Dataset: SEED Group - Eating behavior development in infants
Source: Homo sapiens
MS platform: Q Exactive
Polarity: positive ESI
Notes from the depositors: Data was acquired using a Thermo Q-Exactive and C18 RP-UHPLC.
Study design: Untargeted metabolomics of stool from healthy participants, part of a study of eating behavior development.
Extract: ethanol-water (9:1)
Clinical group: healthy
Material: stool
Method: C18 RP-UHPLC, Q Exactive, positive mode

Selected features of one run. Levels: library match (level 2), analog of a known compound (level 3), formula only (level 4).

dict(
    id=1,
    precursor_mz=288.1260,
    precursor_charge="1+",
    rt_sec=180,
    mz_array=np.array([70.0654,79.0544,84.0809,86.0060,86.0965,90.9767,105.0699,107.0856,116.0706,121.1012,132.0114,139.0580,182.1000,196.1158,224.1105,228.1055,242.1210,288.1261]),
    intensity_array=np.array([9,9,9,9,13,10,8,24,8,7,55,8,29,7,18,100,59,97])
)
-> Ion C13H22NO4S+, likely [M+H]+ of C13H21NO4S; structure open. Class: Carboxylic acids and derivatives. Estimated probability 0.88.
Peaks: 70.0654 C4H8N+ | 79.0544 C6H7+ | 84.0809 C5H10N+ | 86.0060 C3H4NS+ | 86.0965 C5H12N+ | 105.0699 C8H9+ | 107.0856 C8H11+ | 116.0706 C5H10NO2+ | 121.1012 C9H13+ | 132.0114 C4H6NO2S+ | 139.0580 C8H11S+ | 182.1000 C10H16NS+ | 196.1158 C11H18NS+ (C2H4O4 lost) | 224.1105 C12H18NOS+ (CH2O2 + H2O lost) | 228.1055 C11H18NO2S+ (C2H4O2 lost) | 242.1210 C12H20NO2S+ (CH2O2 lost) | 288.1261 C13H22NO4S+ (precursor)

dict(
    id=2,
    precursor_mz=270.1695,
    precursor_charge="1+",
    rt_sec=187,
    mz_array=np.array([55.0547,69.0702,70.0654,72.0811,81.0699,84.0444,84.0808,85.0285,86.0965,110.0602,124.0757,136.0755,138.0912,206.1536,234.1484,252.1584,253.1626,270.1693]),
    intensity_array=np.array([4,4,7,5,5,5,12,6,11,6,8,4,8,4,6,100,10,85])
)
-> Composition C14H24NO4+; not identified further. Estimated probability 1.00.
Peaks: 69.0702 C5H9+ | 70.0654 C4H8N+ | 72.0811 C4H10N+ | 81.0699 C6H9+ | 84.0444 C4H6NO+ | 84.0808 C5H10N+ | 85.0285 C4H5O2+ | 86.0965 C5H12N+ | 110.0602 C6H8NO+ | 124.0757 C7H10NO+ | 136.0755 C8H10NO+ | 138.0912 C8H12NO+ | 234.1484 C14H20NO2+ (2 H2O lost) | 252.1584 C14H22NO3+ (H2O lost) | 270.1693 C14H24NO4+ (precursor)
Candidates for C14H23NO4 [M+H]+, with the chance of each: O=C(O)CCCCCCCC(=O)C=CC=NCCO: 0.13 | CCCCCCCC(O)=C1C(=O)C(CCO)N=C1O (in silico): 0.03 | something else: 0.84

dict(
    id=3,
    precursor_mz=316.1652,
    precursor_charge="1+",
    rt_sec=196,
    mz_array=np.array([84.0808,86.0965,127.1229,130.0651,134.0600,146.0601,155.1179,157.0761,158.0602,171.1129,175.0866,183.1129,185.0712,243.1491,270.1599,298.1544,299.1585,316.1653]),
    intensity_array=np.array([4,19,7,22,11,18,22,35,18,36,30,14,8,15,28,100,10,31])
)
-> [M+H]+ of C17H21N3O3; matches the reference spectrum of CC(C)CC1NC(=O)C2CC3(O)c4ccccc4NC3N2C1=O. Isomers are not excluded. Belongs to Organoheterocyclic compounds > Indoles and derivatives.
Peaks: 84.0808 C5H10N+ | 86.0965 C5H12N+ | 127.1229 C7H15N2+ | 130.0651 C9H8N+ | 134.0600 C8H8NO+ | 146.0601 C9H8NO+ | 155.1179 C8H15N2O+ | 157.0761 C10H9N2+ | 158.0602 C10H8NO+ | 171.1129 C8H15N2O2+ | 175.0866 C10H11N2O+ | 183.1129 C9H15N2O2+ | 185.0712 C11H9N2O+ | 243.1491 C15H19N2O+ (C2H3NO2 lost) | 270.1599 C16H20N3O+ (CH2O2 lost) | 298.1544 C17H20N3O2+ (H2O lost) | 316.1653 C17H22N3O3+ (precursor)

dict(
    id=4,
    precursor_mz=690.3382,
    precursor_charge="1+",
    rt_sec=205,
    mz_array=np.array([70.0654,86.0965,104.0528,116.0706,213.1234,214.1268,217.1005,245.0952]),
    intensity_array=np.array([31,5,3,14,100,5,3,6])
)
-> Composition C30H52N5O11S+; not identified further. Estimated probability 0.91.
Peaks: 70.0654 C4H8N+ | 86.0965 C5H12N+ | 116.0706 C5H10NO2+ | 213.1234 C10H17N2O3+

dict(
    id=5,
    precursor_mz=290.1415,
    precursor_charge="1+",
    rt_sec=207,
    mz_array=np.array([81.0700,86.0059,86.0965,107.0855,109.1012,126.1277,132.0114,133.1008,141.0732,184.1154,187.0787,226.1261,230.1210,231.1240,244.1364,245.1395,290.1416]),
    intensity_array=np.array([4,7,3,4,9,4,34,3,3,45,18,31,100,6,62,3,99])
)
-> Ion C13H24NO4S+, likely [M+H]+ of C13H23NO4S; structure open. Class: Carboxylic acids and derivatives. Estimated probability 0.71.
Peaks: 86.0059 C3H4NS+ | 107.0855 C8H11+ | 109.1012 C8H13+ | 132.0114 C4H6NO2S+ | 184.1154 C10H18NS+ | 187.0787 C9H15O2S+ | 226.1261 C12H20NOS+ (CH2O2 + H2O lost) | 230.1210 C11H20NO2S+ (C2H4O2 lost) | 244.1364 C12H22NO2S+ (CH2O2 lost) | 290.1416 C13H24NO4S+ (precursor)

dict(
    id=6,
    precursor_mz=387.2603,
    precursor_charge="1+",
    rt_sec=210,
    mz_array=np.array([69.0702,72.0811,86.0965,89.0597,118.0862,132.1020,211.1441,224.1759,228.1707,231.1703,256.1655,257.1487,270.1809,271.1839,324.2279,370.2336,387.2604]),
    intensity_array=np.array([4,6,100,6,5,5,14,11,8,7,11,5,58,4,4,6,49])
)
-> Ion C18H35N4O5+, likely [M+H]+ of C18H34N4O5; structure open. Class: Carboxylic acids and derivatives. Estimated probability 0.99.
Peaks: 72.0811 C4H10N+ | 86.0965 C5H12N+ | 118.0862 C5H12NO2+ | 132.1020 C6H14NO2+ | 211.1441 C11H19N2O2+ | 224.1759 C12H22N3O+ | 228.1707 C11H22N3O2+ | 231.1703 C11H23N2O3+ | 256.1655 C12H22N3O3+ | 257.1487 C12H21N2O4+ | 270.1809 C13H24N3O3+ | 370.2336 C18H32N3O5+ (NH3 lost) | 387.2604 C18H35N4O5+ (precursor)

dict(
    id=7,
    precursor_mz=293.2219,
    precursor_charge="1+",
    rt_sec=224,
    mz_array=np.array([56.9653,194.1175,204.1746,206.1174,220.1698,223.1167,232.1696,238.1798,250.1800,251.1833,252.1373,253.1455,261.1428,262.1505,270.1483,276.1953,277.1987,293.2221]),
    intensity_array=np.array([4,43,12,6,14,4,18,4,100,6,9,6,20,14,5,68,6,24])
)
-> Composition C17H29N2O2+; not identified further. Estimated probability 0.97.
Peaks: 194.1175 C11H16NO2+ (C6H13N lost) | 204.1746 C14H22N+ (C3H7NO2 lost) | 206.1174 C12H16NO2+ (C5H13N lost) | 220.1698 C14H22NO+ (C3H7NO lost) | 232.1696 C15H22NO+ (C2H7NO lost) | 250.1800 C15H24NO2+ (C2H5N lost) | 276.1953 C17H26NO2+ (NH3 lost) | 293.2221 C17H29N2O2+ (precursor)

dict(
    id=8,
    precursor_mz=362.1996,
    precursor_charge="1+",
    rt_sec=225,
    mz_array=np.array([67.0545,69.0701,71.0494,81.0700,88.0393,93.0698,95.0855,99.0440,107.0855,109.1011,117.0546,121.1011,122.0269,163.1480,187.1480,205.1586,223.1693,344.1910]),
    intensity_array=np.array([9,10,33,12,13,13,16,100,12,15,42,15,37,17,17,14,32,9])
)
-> Ion C17H32NO5S+, likely [M+H]+ of C17H31NO5S; structure open. Estimated probability 0.78.
Peaks: 67.0545 C5H7+ | 69.0701 C5H9+ | 71.0494 C4H7O+ | 81.0700 C6H9+ | 88.0393 C3H6NO2+ | 93.0698 C7H9+ | 95.0855 C7H11+ | 99.0440 C5H7O2+ | 107.0855 C8H11+ | 109.1011 C8H13+ | 117.0546 C5H9O3+ | 121.1011 C9H13+ | 122.0269 C3H8NO2S+ | 163.1480 C12H19+ | 187.1480 C14H19+ | 205.1586 C14H21O+ | 223.1693 C14H23O2+

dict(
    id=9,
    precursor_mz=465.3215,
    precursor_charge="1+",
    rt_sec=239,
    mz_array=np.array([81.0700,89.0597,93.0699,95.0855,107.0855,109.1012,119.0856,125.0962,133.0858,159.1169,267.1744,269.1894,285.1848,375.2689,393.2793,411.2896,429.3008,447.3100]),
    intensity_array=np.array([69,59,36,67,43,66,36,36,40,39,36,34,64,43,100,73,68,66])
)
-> Composition C27H45O6+; not identified further. Estimated probability 1.00.
Peaks: 81.0700 C6H9+ | 93.0699 C7H9+ | 95.0855 C7H11+ | 107.0855 C8H11+ | 109.1012 C8H13+ | 119.0856 C9H11+ | 125.0962 C8H13O+ | 159.1169 C12H15+ | 375.2689 C27H35O+ (H10O5 lost) | 393.2793 C27H37O2+ (H8O4 lost) | 411.2896 C27H39O3+ (3 H2O lost) | 429.3008 C27H41O4+ (2 H2O lost) | 447.3100 C27H43O5+ (H2O lost)
Candidates for C27H44O6 [M+H]+, with the chance of each: Ecdysone, CC(C(O)CCC(C)(C)O)C1CCC2(O)C3=CC(=O)C4CC(O)C(O)CC4(C)C3CCC12C: 0.11 | 2-Deoxy-20-hydroxyecdysone, CC(C)(O)CCC(O)C(C)(O)C1CCC2(O)C3=CC(=O)C4CC(O)CCC4(C)C3CCC12C: 0.04 | something else: 0.85

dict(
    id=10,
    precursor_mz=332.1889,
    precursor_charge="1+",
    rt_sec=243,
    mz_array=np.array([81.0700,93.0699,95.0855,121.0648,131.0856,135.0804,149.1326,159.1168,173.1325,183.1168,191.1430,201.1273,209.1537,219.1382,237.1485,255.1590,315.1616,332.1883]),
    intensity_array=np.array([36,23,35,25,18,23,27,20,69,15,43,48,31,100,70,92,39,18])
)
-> Composition C16H30NO4S+; not identified further. Estimated probability 0.90.
Peaks: 81.0700 C6H9+ | 93.0699 C7H9+ | 95.0855 C7H11+ | 121.0648 C8H9O+ | 131.0856 C10H11+ | 135.0804 C9H11O+ | 149.1326 C11H17+ | 159.1168 C12H15+ | 173.1325 C13H17+ | 183.1168 C14H15+ | 191.1430 C13H19O+ | 201.1273 C14H17O+ | 209.1537 C13H21O2+ | 219.1382 C14H19O2+ | 237.1485 C14H21O3+ (C2H9NOS lost) | 255.1590 C14H23O4+ (C2H7NS lost) | 315.1616 C16H27O4S+ (NH3 lost) | 332.1883 C16H30NO4S+ (precursor)

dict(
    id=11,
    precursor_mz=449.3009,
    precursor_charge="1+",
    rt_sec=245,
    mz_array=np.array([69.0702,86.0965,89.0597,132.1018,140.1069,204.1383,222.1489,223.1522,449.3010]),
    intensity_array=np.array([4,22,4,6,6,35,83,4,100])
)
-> Tentative composition C25H41N2O5+. Estimated probability 0.51.
Peaks: 69.0702 C5H9+ | 86.0965 C5H12N+ | 132.1018 C6H14NO2+ | 140.1069 C8H14NO+ | 204.1383 C13H18NO+ | 222.1489 C13H20NO2+ | 449.3010 C25H41N2O5+ (precursor)

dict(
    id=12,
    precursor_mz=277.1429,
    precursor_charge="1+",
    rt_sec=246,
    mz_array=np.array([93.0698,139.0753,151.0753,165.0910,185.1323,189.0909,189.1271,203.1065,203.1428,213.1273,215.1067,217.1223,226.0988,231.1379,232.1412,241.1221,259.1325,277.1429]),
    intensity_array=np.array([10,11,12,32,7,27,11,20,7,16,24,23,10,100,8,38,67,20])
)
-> Composition C16H21O4+; not identified further. Estimated probability 1.00.
Peaks: 93.0698 C7H9+ | 139.0753 C8H11O2+ | 151.0753 C9H11O2+ | 165.0910 C10H13O2+ | 185.1323 C14H17+ (C2H4O4 lost) | 189.0909 C12H13O2+ (C4H8O2 lost) | 189.1271 C13H17O+ (C3H4O3 lost) | 203.1065 C13H15O2+ (C3H6O2 lost) | 203.1428 C14H19O+ (C2H2O3 lost) | 213.1273 C15H17O+ (CH2O2 + H2O lost) | 215.1067 C14H15O2+ (C2H6O2 lost) | 217.1223 C14H17O2+ (C2H4O2 lost) | 231.1379 C15H19O2+ (CH2O2 lost) | 241.1221 C16H17O2+ (2 H2O lost) | 259.1325 C16H19O3+ (H2O lost) | 277.1429 C16H21O4+ (precursor)

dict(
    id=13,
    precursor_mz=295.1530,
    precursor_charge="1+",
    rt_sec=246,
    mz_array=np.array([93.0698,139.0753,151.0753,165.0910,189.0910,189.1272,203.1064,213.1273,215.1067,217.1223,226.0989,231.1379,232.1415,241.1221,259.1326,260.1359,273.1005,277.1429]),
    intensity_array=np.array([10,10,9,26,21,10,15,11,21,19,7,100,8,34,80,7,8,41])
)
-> Ion C16H23O5+, likely [M+H]+ of C16H22O5; structure open. Estimated probability 0.77.
Peaks: 93.0698 C7H9+ | 139.0753 C8H11O2+ | 151.0753 C9H11O2+ | 165.0910 C10H13O2+ | 189.0910 C12H13O2+ | 189.1272 C13H17O+ | 203.1064 C13H15O2+ (C3H8O3 lost) | 213.1273 C15H17O+ (CH6O4 lost) | 215.1067 C14H15O2+ (C2H8O3 lost) | 217.1223 C14H17O2+ (C2H6O3 lost) | 231.1379 C15H19O2+ (CH2O2 + H2O lost) | 241.1221 C16H17O2+ (3 H2O lost) | 259.1326 C16H19O3+ (2 H2O lost) | 277.1429 C16H21O4+ (H2O lost)
Candidates for C16H22O5 [M+H]+, with the chance of each: Tocopheronic acid, CC1=C(C)C(=O)C(CCC(C)(O)CCC(=O)O)=C(C)C1=O: 0.48 | something else: 0.52

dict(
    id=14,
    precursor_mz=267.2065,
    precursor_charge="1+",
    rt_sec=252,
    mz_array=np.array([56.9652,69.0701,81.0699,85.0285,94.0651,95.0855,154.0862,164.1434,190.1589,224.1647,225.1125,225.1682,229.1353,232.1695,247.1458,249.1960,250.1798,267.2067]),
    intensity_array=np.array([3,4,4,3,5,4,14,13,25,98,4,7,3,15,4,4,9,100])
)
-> Ion C15H27N2O2+, likely [M+H]+ of C15H26N2O2; structure open. Estimated probability 0.84.
Peaks: 94.0651 C6H8N+ | 154.0862 C8H12NO2+ | 164.1434 C11H18N+ | 190.1589 C13H20N+ (C2H7NO2 lost) | 224.1647 C13H22NO2+ (C2H5N lost) | 232.1695 C15H22NO+ (H2O + NH3 lost) | 249.1960 C15H25N2O+ (H2O lost) | 250.1798 C15H24NO2+ (NH3 lost) | 267.2067 C15H27N2O2+ (precursor)

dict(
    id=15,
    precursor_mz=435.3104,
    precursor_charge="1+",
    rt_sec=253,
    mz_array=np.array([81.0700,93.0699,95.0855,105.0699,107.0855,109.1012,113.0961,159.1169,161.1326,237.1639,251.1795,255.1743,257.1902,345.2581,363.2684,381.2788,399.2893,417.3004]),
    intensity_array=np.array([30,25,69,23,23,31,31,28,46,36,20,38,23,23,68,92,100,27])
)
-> Composition C26H43O5+; not identified further. Class: Steroids and steroid derivatives. Estimated probability 0.95.
Peaks: 81.0700 C6H9+ | 93.0699 C7H9+ | 95.0855 C7H11+ | 105.0699 C8H9+ | 107.0855 C8H11+ | 109.1012 C8H13+ | 113.0961 C7H13O+ | 159.1169 C12H15+ | 161.1326 C12H17+ | 237.1639 C18H21+ | 257.1902 C18H25O+ | 345.2581 C26H33+ (H10O5 lost) | 363.2684 C26H35O+ (H8O4 lost) | 381.2788 C26H37O2+ (3 H2O lost) | 399.2893 C26H39O3+ (2 H2O lost) | 417.3004 C26H41O4+ (H2O lost)

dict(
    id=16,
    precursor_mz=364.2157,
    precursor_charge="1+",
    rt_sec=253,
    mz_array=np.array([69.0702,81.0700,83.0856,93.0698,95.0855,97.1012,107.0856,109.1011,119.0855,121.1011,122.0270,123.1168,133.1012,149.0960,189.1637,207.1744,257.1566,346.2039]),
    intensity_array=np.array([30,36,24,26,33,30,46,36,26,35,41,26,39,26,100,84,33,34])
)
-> Ion C17H34NO5S+, likely [M+H]+ of C17H33NO5S; structure open. Class: Carboxylic acids and derivatives. Estimated probability 0.96.
Peaks: 69.0702 C5H9+ | 81.0700 C6H9+ | 83.0856 C6H11+ | 93.0698 C7H9+ | 95.0855 C7H11+ | 97.1012 C7H13+ | 107.0856 C8H11+ | 109.1011 C8H13+ | 119.0855 C9H11+ | 121.1011 C9H13+ | 122.0270 C3H8NO2S+ | 123.1168 C9H15+ | 149.0960 C10H13O+ | 189.1637 C14H21+ | 207.1744 C14H23O+ | 257.1566 C14H25O2S+ | 346.2039 C17H32NO4S+ (H2O lost)

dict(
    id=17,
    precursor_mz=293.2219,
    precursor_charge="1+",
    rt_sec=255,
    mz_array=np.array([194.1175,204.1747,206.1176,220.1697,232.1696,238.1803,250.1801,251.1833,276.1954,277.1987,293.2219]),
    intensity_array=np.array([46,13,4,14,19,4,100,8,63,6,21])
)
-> Composition C17H29N2O2+; not identified further. Estimated probability 0.97.
Peaks: 194.1175 C11H16NO2+ (C6H13N lost) | 204.1747 C14H22N+ (C3H7NO2 lost) | 206.1176 C12H16NO2+ (C5H13N lost) | 220.1697 C14H22NO+ (C3H7NO lost) | 232.1696 C15H22NO+ (C2H7NO lost) | 238.1803 C14H24NO2+ (C3H5N lost) | 250.1801 C15H24NO2+ (C2H5N lost) | 276.1954 C17H26NO2+ (NH3 lost) | 293.2219 C17H29N2O2+ (precursor)

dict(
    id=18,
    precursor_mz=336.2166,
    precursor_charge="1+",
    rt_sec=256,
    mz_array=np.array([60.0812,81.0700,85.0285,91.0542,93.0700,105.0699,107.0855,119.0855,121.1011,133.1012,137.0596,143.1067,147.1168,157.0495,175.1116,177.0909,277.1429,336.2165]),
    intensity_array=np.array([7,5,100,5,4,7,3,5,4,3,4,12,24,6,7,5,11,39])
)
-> Composition C19H30NO4+; not identified further. Class: Fatty Acyls. Estimated probability 1.00.
Peaks: 60.0812 C3H10N+ | 81.0700 C6H9+ | 85.0285 C4H5O2+ | 91.0542 C7H7+ | 105.0699 C8H9+ | 119.0855 C9H11+ | 143.1067 C8H15O2+ | 147.1168 C11H15+ | 157.0495 C7H9O4+ | 175.1116 C12H15O+ | 177.0909 C11H13O2+ | 277.1429 C16H21O4+ (C3H9N lost) | 336.2165 C19H30NO4+ (precursor)

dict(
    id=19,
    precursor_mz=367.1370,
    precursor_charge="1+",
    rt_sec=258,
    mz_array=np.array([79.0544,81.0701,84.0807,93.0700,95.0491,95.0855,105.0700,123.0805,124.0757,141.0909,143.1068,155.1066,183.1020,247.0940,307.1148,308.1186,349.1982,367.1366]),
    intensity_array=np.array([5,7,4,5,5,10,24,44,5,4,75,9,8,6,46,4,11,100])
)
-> Ion C16H24NaO8+, likely [M+Na]+ of C16H24O8; structure open. Class: Carboxylic acids and derivatives. Estimated probability 0.96.
Peaks: 79.0544 C6H7+ | 81.0701 C6H9+ | 93.0700 C7H9+ | 95.0491 C6H7O+ | 95.0855 C7H11+ | 105.0700 C8H9+ | 123.0805 C8H11O+ | 141.0909 C8H13O2+ | 143.1068 C8H15O2+ | 155.1066 C9H15O2+ | 183.1020 C10H15O3+ | 247.0940 C12H16NaO4+ | 307.1148 C14H20NaO6+ (C2H4O2 lost) | 367.1366 C16H24NaO8+ (precursor)
Candidates for C16H24O8 [M+Na]+, with the chance of each: CC(=O)OC1C(C)C(C)C(OC(C)=O)C(OC(C)=O)C1OC(C)=O: 0.25 | [(2R,3S)-2,3,5-triacetyloxyoct-7-enyl] acetate, C=CCC(CC(OC(C)=O)C(COC(C)=O)OC(C)=O)OC(C)=O: 0.06 | (2,3,4-triacetyloxy-5-methylcyclohexyl)methyl acetate, CC(=O)OCC1CC(C)C(OC(C)=O)C(OC(C)=O)C1OC(C)=O: 0.05 | [(1R,2S,5R,6S)-2,5,6-triacetyloxycyclooctyl] acetate, CC(=O)OC1CCC(OC(C)=O)C(OC(C)=O)CCC1OC(C)=O: 0.04 | something else: 0.60

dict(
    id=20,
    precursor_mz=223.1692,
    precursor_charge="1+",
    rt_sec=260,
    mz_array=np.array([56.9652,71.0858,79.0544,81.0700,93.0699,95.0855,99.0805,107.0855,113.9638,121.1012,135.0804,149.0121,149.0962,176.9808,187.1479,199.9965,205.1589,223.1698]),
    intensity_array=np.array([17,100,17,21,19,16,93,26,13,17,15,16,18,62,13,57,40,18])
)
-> Composition C14H23O2+; not identified further. Estimated probability 0.99.
Peaks: 71.0858 C5H11+ | 79.0544 C6H7+ | 81.0700 C6H9+ | 93.0699 C7H9+ | 95.0855 C7H11+ | 99.0805 C6H11O+ | 107.0855 C8H11+ | 121.1012 C9H13+ | 135.0804 C9H11O+ (C5H12O lost) | 149.0962 C10H13O+ (C4H10O lost) | 187.1479 C14H19+ (2 H2O lost) | 205.1589 C14H21O+ (H2O lost) | 223.1698 C14H23O2+ (precursor)

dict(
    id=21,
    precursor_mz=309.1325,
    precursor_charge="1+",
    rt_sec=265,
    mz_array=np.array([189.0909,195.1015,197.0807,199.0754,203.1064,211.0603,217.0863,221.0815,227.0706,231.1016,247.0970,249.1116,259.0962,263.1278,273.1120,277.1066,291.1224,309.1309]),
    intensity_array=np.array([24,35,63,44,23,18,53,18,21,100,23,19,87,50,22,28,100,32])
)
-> Ion C16H21O6+, likely [M+H]+ of C16H20O6; structure open. Class: Prenol lipids. Estimated probability 0.95.
Peaks: 189.0909 C12H13O2+ | 195.1015 C11H15O3+ | 197.0807 C10H13O4+ | 199.0754 C13H11O2+ | 203.1064 C13H15O2+ | 211.0603 C10H11O5+ (C6H10O lost) | 217.0863 C13H13O3+ (C3H8O3 lost) | 221.0815 C12H13O4+ (C4H8O2 lost) | 227.0706 C14H11O3+ (C2H10O3 lost) | 231.1016 C14H15O3+ (C2H6O3 lost) | 247.0970 C14H15O4+ (C2H6O2 lost) | 249.1116 C14H17O4+ (C2H4O2 lost) | 259.0962 C15H15O4+ (CH6O2 lost) | 263.1278 C15H19O4+ (CH2O2 lost) | 273.1120 C16H17O4+ (2 H2O lost) | 277.1066 C15H17O5+ (CH4O lost) | 291.1224 C16H19O5+ (H2O lost) | 309.1309 C16H21O6+ (precursor)
Candidates for C16H20O6 [M+H]+, with the chance of each: COC1=C(OC)C(=O)C(CCC2(C)CCC(=O)O2)=C(C)C1=O: 0.30 | COC1=C(OC)C(=O)C(CC=C(C)CCC(=O)O)=C(C)C1=O: 0.17 | COCC12C(=O)C(OC)=CC(=O)C1CC=C(C)C2CC(=O)O: 0.09 | C=CCC1=C(C(C)(C)CC(=O)O)C(=O)C(OC)=C(OC)C1=O: 0.04 | something else: 0.40

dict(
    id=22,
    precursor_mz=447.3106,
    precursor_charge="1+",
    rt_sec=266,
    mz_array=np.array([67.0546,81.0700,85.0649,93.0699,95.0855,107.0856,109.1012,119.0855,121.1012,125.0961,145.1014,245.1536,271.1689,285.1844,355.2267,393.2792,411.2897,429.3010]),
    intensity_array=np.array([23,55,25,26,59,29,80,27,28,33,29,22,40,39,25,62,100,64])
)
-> Composition C27H43O5+; not identified further. Class: Steroids and steroid derivatives. Estimated probability 1.00.
Peaks: 67.0546 C5H7+ | 81.0700 C6H9+ | 85.0649 C5H9O+ | 93.0699 C7H9+ | 95.0855 C7H11+ | 107.0856 C8H11+ | 109.1012 C8H13+ | 119.0855 C9H11+ | 121.1012 C9H13+ | 125.0961 C8H13O+ | 145.1014 C11H13+ | 245.1536 C16H21O2+ | 271.1689 C18H23O2+ | 285.1844 C19H25O2+ | 393.2792 C27H37O2+ (3 H2O lost) | 411.2897 C27H39O3+ (2 H2O lost) | 429.3010 C27H41O4+ (H2O lost)

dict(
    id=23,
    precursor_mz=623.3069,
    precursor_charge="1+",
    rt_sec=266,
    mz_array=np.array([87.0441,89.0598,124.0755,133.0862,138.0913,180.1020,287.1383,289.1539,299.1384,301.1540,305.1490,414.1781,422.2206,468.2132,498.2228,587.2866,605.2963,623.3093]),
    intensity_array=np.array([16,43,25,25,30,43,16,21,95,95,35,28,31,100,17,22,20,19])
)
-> Ion C33H43N4O8+, likely [M+H]+ of C33H42N4O8; structure open. Class: Tetrapyrroles and derivatives. Estimated probability 0.93.
Peaks: 87.0441 C4H7O2+ | 124.0755 C7H10NO+ | 138.0913 C8H12NO+ | 180.1020 C10H14NO2+ | 287.1383 C16H19N2O3+ | 289.1539 C16H21N2O3+ | 299.1384 C17H19N2O3+ | 301.1540 C17H21N2O3+ | 305.1490 C16H21N2O4+ | 414.1781 C22H26N2O6+• | 422.2206 C25H30N2O4+• | 468.2132 C25H30N3O6+ | 498.2228 C26H32N3O7+ | 587.2866 C33H39N4O6+ (2 H2O lost) | 605.2963 C33H41N4O7+ (H2O lost) | 623.3093 C33H43N4O8+ (precursor)

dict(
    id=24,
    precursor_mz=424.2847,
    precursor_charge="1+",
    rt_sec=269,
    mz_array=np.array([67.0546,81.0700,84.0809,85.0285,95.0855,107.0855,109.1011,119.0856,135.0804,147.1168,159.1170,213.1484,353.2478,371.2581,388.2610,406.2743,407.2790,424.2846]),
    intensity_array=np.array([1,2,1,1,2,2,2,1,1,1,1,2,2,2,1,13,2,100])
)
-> Tentative composition C27H38NO3+. Estimated probability 0.70.
Peaks: 67.0546 C5H7+ | 81.0700 C6H9+ | 84.0809 C5H10N+ | 85.0285 C4H5O2+ | 95.0855 C7H11+ | 107.0855 C8H11+ | 109.1011 C8H13+ | 119.0856 C9H11+ | 135.0804 C9H11O+ | 147.1168 C11H15+ | 159.1170 C12H15+ | 213.1484 C12H21O3+ | 353.2478 C24H33O2+ (C3H5NO lost) | 371.2581 C24H35O3+ (C3H3N lost) | 406.2743 C27H36NO2+ (H2O lost) | 424.2846 C27H38NO3+ (precursor)

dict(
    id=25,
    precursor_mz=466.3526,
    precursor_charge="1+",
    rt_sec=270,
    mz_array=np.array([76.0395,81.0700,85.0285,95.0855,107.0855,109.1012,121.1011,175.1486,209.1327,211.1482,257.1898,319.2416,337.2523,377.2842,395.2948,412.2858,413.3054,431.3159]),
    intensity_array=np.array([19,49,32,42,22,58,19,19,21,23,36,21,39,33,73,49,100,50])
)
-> Ion C27H48NO5+, likely [M+NH4]+ of C27H44O5; structure open. Class: Steroids and steroid derivatives. Estimated probability 0.93.
Peaks: 81.0700 C6H9+ | 85.0285 C4H5O2+ | 95.0855 C7H11+ | 107.0855 C8H11+ | 109.1012 C8H13+ | 121.1011 C9H13+ | 175.1486 C13H19+ | 209.1327 C16H17+ | 211.1482 C16H19+ | 319.2416 C24H31+ | 337.2523 C24H33O+ | 377.2842 C27H37O+ (H11NO4 lost) | 395.2948 C27H39O2+ (H9NO3 lost) | 413.3054 C27H41O3+ (2 H2O + NH3 lost) | 431.3159 C27H43O4+ (H2O + NH3 lost)
Candidates for C27H44O5 [M+NH4]+, with the chance of each: 2-Deoxyecdysone, CC(C(O)CCC(C)(C)O)C1CCC2(O)C3=CC(=O)C4CC(O)CCC4(C)C3CCC12C: 0.15 | CC(C)CC1(O)CC(C)C2C1C(=O)C1C3C(O)C(O)C4CC(O)CCC4(C)C3CCC12C: 0.09 | 22-Deoxyecdysone, CC(CCCC(C)(C)O)C1CCC2(O)C3=CC(=O)C4CC(O)C(O)CC4(C)C3CCC12C: 0.05 | something else: 0.71

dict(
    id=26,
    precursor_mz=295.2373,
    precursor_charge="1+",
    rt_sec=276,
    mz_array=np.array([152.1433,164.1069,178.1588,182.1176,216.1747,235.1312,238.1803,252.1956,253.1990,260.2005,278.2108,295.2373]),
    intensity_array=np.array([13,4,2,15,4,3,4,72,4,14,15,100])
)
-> Composition C17H31N2O2+; not identified further. Estimated probability 0.90.
Peaks: 152.1433 C10H18N+ | 164.1069 C10H14NO+ | 182.1176 C10H16NO2+ | 216.1747 C15H22N+ (C2H9NO2 lost) | 238.1803 C14H24NO2+ (C3H7N lost) | 252.1956 C15H26NO2+ (C2H5N lost) | 260.2005 C17H26NO+ (H2O + NH3 lost) | 278.2108 C17H28NO2+ (NH3 lost) | 295.2373 C17H31N2O2+ (precursor)

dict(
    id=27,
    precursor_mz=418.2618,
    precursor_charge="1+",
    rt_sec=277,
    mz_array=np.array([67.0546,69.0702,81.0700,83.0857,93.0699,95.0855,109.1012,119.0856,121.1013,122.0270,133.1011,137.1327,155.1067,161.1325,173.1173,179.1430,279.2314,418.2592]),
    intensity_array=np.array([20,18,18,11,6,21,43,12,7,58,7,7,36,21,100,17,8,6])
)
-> Ion C21H40NO5S+, likely [M+H]+ of C21H39NO5S; structure open. Class: Fatty Acyls. Estimated probability 0.93.
Peaks: 67.0546 C5H7+ | 69.0702 C5H9+ | 81.0700 C6H9+ | 83.0857 C6H11+ | 93.0699 C7H9+ | 95.0855 C7H11+ | 109.1012 C8H13+ | 119.0856 C9H11+ | 121.1013 C9H13+ | 122.0270 C3H8NO2S+ | 137.1327 C10H17+ | 155.1067 C9H15O2+ | 161.1325 C12H17+ | 173.1173 C9H17O3+ | 179.1430 C12H19O+ | 279.2314 C18H31O2+ | 418.2592 C21H40NO5S+ (precursor)

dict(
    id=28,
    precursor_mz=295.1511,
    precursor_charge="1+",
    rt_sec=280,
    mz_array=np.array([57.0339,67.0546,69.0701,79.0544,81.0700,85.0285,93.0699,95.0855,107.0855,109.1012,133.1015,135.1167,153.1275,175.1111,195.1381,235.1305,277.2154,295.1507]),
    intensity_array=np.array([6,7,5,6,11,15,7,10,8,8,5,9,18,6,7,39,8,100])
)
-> Composition C14H24NaO5+; not identified further. Another ion of the same compound would help confirm this. Estimated probability 0.92.
Peaks: 57.0339 C3H5O+ | 67.0546 C5H7+ | 69.0701 C5H9+ | 79.0544 C6H7+ | 81.0700 C6H9+ | 85.0285 C4H5O2+ | 93.0699 C7H9+ | 95.0855 C7H11+ | 107.0855 C8H11+ | 109.1012 C8H13+ | 135.1167 C10H15+ | 153.1275 C10H17O+ | 175.1111 C12H15O+ | 195.1381 C12H19O2+ | 235.1305 C12H20NaO3+ (C2H4O2 lost) | 295.1507 C14H24NaO5+ (precursor)

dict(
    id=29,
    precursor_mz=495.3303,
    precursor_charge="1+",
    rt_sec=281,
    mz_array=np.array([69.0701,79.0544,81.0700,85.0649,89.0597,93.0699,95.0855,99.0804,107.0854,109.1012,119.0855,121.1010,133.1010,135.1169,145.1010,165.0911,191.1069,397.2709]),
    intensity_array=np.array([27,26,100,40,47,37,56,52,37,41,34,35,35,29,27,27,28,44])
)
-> Ion C28H47O7+, likely [M+H]+ of C28H46O7; structure open. Estimated probability 0.85.
Peaks: 69.0701 C5H9+ | 79.0544 C6H7+ | 81.0700 C6H9+ | 85.0649 C5H9O+ | 93.0699 C7H9+ | 95.0855 C7H11+ | 99.0804 C6H11O+ | 107.0854 C8H11+ | 109.1012 C8H13+ | 119.0855 C9H11+ | 121.1010 C9H13+ | 135.1169 C10H15+ | 145.1010 C11H13+ | 165.0911 C10H13O2+ | 191.1069 C12H15O2+
